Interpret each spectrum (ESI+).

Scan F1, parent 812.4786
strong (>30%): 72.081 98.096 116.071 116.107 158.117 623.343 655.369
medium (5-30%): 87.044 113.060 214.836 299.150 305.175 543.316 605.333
Level 3: C43H65N5O10 | [M+H]+ | Telithromycin or isomer | CCC1OC(=O)C(C)C(=O)C(C)C(OC2OC(C)CC(N(C)C)C2O)C(C)(OC)CC(C)C(=O)C(C)C2N(CCCCn3cnc(-c4cccnc4)c3)C(=O)OC12C. Belongs to Organooxygen compounds. Elutes at 8.1 min.
Assigned peaks: 72.081: C4H10N+; 98.096: C6H12N+; 113.060: C6H9O2+; 116.071: C5H10NO2+; 116.107: C6H14NO+; 158.117: C8H16NO2+; 623.343: C34H47N4O7+; 655.369: C35H51N4O8+

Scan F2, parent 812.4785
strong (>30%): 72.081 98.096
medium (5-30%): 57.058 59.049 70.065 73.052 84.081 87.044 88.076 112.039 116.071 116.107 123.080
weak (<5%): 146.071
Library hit: Telithromycin; C43H65N5O10; [M+H]+; c1ccncc1-c1cn(CCCCN2C(=O)OC3(C)C(CC)OC(=O)C(C)C(=O)C(C)C(OC4OC(C)CC(N(C)C)C4O)C(C)(OC)CC(C)C(=O)C(C)C23)cn1. Compound class: Organooxygen compounds. Elutes at 8.1 min.
Assigned peaks: 59.049: C3H7O+; 70.065: C4H8N+; 72.081: C4H10N+; 84.081: C5H10N+; 87.044: C4H7O2+; 88.076: C4H10NO+; 98.096: C6H12N+; 112.039: C5H6NO2+; 116.071: C5H10NO2+; 116.107: C6H14NO+; 123.080: C8H11O+; 146.071: C8H8N3+

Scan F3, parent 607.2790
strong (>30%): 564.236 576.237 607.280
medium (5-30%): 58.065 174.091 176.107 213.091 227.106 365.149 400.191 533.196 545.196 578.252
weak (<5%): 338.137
C37H38N2O6, [M+H]+: Cepharanthine or an isomer (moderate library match). COc1ccc2cc1Oc1ccc(cc1)CC1c3c(cc4c(c3Oc3cc5c(cc3OC)CCN(C)C5C2)OCO4)CCN1C. Compound class: Organic oxygen compounds / Organooxygen compounds. Elutes at 8.1 min.
Assigned peaks: 174.091: C11H12NO+; 227.106: C15H15O2+; 533.196: C34H29O6+; 564.236: C35H34NO6+; 607.280: precursor

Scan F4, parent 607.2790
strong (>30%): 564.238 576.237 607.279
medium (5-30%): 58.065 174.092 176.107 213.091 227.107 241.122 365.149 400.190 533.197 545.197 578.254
Formula C37H38N2O6, ion [M+H]+. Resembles Cepharanthine (COc1ccc2cc1Oc1ccc(cc1)CC1c3c(cc4c(c3Oc3cc5c(cc3OC)CCN(C)C5C2)OCO4)CCN1C) but not peak for peak; possibly an isomer. Class: Organic oxygen compounds / Organooxygen compounds. Elutes at 8.2 min.
Assigned peaks: 174.092: C11H12NO+; 227.107: C15H15O2+; 564.238: C35H34NO6+; 607.279: precursor

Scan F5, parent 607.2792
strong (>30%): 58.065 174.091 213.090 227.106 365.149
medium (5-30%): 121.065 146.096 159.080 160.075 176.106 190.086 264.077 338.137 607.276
Tentative: Cepharanthine (C37H38N2O6, [M+H]+), COc1ccc2cc1Oc1ccc(cc1)CC1c3c(cc4c(c3Oc3cc5c(cc3OC)CCN(C)C5C2)OCO4)CCN1C, or a close isomer. Class: Organic oxygen compounds / Organooxygen compounds. Elutes at 8.2 min.
Assigned peaks: 58.065: C3H8N+; 121.065: C8H9O+; 146.096: C10H12N+; 160.075: C10H10NO+; 174.091: C11H12NO+; 176.106: C11H14NO+; 190.086: C11H12NO2+; 213.090: C14H13O2+; 227.106: C15H15O2+; 264.077: C17H12O3+•; 365.149: C21H21N2O4+; 607.276: precursor

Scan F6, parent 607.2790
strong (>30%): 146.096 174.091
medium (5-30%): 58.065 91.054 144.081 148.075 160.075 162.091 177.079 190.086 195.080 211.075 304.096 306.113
[M+H]+ of C37H38N2O6. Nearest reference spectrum Cepharanthine, COc1ccc2cc1Oc1ccc(cc1)CC1c3c(cc4c(c3Oc3cc5c(cc3OC)CCN(C)C5C2)OCO4)CCN1C; the fit is partial, so an isomer is as likely. Belongs to Organic oxygen compounds > Organooxygen compounds. Elutes at 8.1 min.
Assigned peaks: 58.065: C3H8N+; 91.054: C7H7+; 144.081: C10H10N+; 146.096: C10H12N+; 148.075: C9H10NO+; 160.075: C10H10NO+; 162.091: C10H12NO+; 174.091: C11H12NO+; 177.079: C10H11NO2+•; 190.086: C11H12NO2+; 195.080: C14H11O+; 211.075: C14H11O2+; 304.096: C19H14NO3+; 306.113: C19H16NO3+

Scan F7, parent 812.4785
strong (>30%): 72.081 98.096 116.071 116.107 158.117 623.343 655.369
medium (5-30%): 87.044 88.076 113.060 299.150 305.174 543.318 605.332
Level 3: C43H65N5O10 | [M+H]+ | Telithromycin or isomer | CCC1OC(=O)C(C)C(=O)C(C)C(OC2OC(C)CC(N(C)C)C2O)C(C)(OC)CC(C)C(=O)C(C)C2N(CCCCn3cnc(-c4cccnc4)c3)C(=O)OC12C. Compound class: Organooxygen compounds. Elutes at 8.1 min.
Assigned peaks: 72.081: C4H10N+; 87.044: C4H7O2+; 88.076: C4H10NO+; 98.096: C6H12N+; 113.060: C6H9O2+; 116.071: C5H10NO2+; 116.107: C6H14NO+; 158.117: C8H16NO2+; 299.150: C16H19N4O2+; 623.343: C34H47N4O7+; 655.369: C35H51N4O8+

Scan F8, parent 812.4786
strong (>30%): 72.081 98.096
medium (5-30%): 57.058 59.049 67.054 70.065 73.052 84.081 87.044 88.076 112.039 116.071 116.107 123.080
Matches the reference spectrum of Telithromycin. Formula C43H65N5O10, ion [M+H]+, structure CCC1OC(=O)C(C)C(=O)C(C)C(OC2OC(C)CC(N(C)C)C2O)C(C)(OC)CC(C)C(=O)C(C)C2N(CCCCn3cnc(-c4cccnc4)c3)C(=O)OC12C. (Organooxygen compounds). Elutes at 8.1 min.
Assigned peaks: 59.049: C3H7O+; 67.054: C5H7+; 70.065: C4H8N+; 72.081: C4H10N+; 84.081: C5H10N+; 87.044: C4H7O2+; 88.076: C4H10NO+; 98.096: C6H12N+; 112.039: C5H6NO2+; 116.071: C5H10NO2+; 116.107: C6H14NO+; 123.080: C8H11O+

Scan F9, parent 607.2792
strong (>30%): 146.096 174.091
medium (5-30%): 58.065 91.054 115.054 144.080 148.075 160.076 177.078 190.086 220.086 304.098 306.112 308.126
[M+H]+ of C37H38N2O6: Cepharanthine, COc1ccc2cc1Oc1ccc(cc1)CC1c3c(cc4c(c3Oc3cc5c(cc3OC)CCN(C)C5C2)OCO4)CCN1C, or an isomer much like it. Likely class: Organooxygen compounds. Elutes at 8.1 min.
Assigned peaks: 58.065: C3H8N+; 91.054: C7H7+; 115.054: C9H7+; 144.080: C10H10N+; 146.096: C10H12N+; 148.075: C9H10NO+; 160.076: C10H10NO+; 174.091: C11H12NO+; 190.086: C11H12NO2+; 304.098: C19H14NO3+; 306.112: C19H16NO3+
Possible structures for C37H38N2O6 [M+H]+ (probability): Cepharanthine, COc1ccc2cc1Oc1ccc(cc1)CC1c3c(cc4c(c3Oc3cc5c(cc3OC)CCN(C)C5C2)OCO4)CCN1C, p=0.34; COc1ccc2cc1Oc1ccc(cc1)CC1c3cc(c(OC)cc3CCN1C)Oc1c3c(cc4c1C(C2)N(C)CC4)OCO3, p=0.16; COc1cc2c3cc1Oc1c4c(cc5c1C(Cc1ccc(cc1)Oc1c(cccc1OC)CC3N(C)CC2)N(C)CC5)OCO4, p=0.10; COc1cc2ccc1Oc1ccc(cc1)CC1c3c(cc4c(c3Oc3cc5c(cc3OC)CCN(C)C5C2)OCO4)CCN1C, p=0.04; COc1ccc2cc1Oc1cccc(c1)CC1c3c(cc4c(c3Oc3cc5c(cc3OC)CCN(C)C5C2)OCO4)CCN1C, p=0.04; something else, p=0.32

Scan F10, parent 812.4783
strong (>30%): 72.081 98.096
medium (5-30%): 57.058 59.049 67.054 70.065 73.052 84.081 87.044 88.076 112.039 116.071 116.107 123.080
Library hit: Telithromycin; C43H65N5O10; [M+H]+; CCC1OC(=O)C(C)C(=O)C(C)C(OC2OC(C)CC(N(C)C)C2O)C(C)(OC)CC(C)C(=O)C(C)C2N(CCCCn3cnc(-c4cccnc4)c3)C(=O)OC12C. Belongs to Organic oxygen compounds > Organooxygen compounds. Elutes at 8.1 min.
Assigned peaks: 59.049: C3H7O+; 67.054: C5H7+; 70.065: C4H8N+; 72.081: C4H10N+; 84.081: C5H10N+; 87.044: C4H7O2+; 88.076: C4H10NO+; 98.096: C6H12N+; 112.039: C5H6NO2+; 116.071: C5H10NO2+; 116.107: C6H14NO+; 123.080: C8H11O+

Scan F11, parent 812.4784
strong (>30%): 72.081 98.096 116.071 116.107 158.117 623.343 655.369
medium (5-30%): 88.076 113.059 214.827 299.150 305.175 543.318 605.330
C43H65N5O10, [M+H]+: Telithromycin or an isomer (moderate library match). CCC1OC(=O)C(C)C(=O)C(C)C(OC2OC(C)CC(N(C)C)C2O)C(C)(OC)CC(C)C(=O)C(C)C2N(CCCCn3cnc(-c4cccnc4)c3)C(=O)OC12C. Compound class: Organic oxygen compounds > Organooxygen compounds. Elutes at 8.1 min.
Assigned peaks: 72.081: C4H10N+; 98.096: C6H12N+; 113.059: C6H9O2+; 116.071: C5H10NO2+; 116.107: C6H14NO+; 158.117: C8H16NO2+; 623.343: C34H47N4O7+; 655.369: C35H51N4O8+

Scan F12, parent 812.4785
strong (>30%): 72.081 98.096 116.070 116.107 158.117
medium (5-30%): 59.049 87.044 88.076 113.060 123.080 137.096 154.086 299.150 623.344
Formula C43H65N5O10, ion [M+H]+. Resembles Telithromycin (CCC1OC(=O)C(C)C(=O)C(C)C(OC2OC(C)CC(N(C)C)C2O)C(C)(OC)CC(C)C(=O)C(C)C2N(CCCCn3cnc(-c4cccnc4)c3)C(=O)OC12C) but not peak for peak; possibly an isomer. (Organic oxygen compounds / Organooxygen compounds). Elutes at 8.1 min.
Assigned peaks: 59.049: C3H7O+; 72.081: C4H10N+; 87.044: C4H7O2+; 88.076: C4H10NO+; 98.096: C6H12N+; 116.070: C5H10NO2+; 116.107: C6H14NO+; 123.080: C8H11O+; 137.096: C9H13O+; 154.086: C8H12NO2+; 158.117: C8H16NO2+; 299.150: C16H19N4O2+

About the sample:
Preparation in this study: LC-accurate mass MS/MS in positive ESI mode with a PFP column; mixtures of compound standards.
Method: positive ESI, PFP column
Material: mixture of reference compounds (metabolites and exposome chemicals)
Run type: standard
Study: 2022 CASMI Contest - Raw Data
